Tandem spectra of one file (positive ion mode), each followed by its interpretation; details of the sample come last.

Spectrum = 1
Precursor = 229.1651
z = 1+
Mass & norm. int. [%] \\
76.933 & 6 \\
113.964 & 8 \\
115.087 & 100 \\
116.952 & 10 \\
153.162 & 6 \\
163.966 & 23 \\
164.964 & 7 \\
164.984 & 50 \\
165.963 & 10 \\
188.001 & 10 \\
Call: Ion formula C10H21N4O2+; adduct and structure open. Retention time: 444 s.
Peaks:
115.087 C5H11N2O+

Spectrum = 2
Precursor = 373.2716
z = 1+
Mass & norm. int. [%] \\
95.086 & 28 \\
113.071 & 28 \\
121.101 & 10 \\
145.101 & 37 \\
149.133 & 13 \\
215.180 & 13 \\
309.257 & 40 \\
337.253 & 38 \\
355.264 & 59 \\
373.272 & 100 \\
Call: Ion formula C24H37O3+; adduct and structure open. Class: Steroids and steroid derivatives. Retention time: 445 s.
Peaks:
95.086 C7H11+
121.101 C9H13+
145.101 C11H13+
149.133 C11H17+
215.180 C16H23+
309.257 C23H33+ (CH2O2 + H2O lost)
337.253 C24H33O+ (2 H2O lost)
355.264 C24H35O2+ (H2O lost)
373.272 C24H37O3+ precursor

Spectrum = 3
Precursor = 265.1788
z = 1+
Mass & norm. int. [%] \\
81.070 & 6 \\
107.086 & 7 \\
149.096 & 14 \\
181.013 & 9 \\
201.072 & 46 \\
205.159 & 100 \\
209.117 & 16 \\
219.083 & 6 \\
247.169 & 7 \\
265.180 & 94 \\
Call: Ion formula C16H25O3+; adduct and structure open. Retention time: 445 s.
Peaks:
81.070 C6H9+
107.086 C8H11+
149.096 C10H13O+
205.159 C14H21O+ (C2H4O2 lost)
209.117 C12H17O3+ (C4H8 lost)
247.169 C16H23O2+ (H2O lost)
265.180 C16H25O3+ precursor

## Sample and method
Sample origin: Panthera tigris
MS platform: Q Exactive
Study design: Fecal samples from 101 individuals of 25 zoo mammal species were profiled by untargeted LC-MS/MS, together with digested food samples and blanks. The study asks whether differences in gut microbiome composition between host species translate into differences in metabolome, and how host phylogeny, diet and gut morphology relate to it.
Extract: 50% methanol
Material: feces
Method: LC-MS/MS, Q Exactive, DDA
Dataset: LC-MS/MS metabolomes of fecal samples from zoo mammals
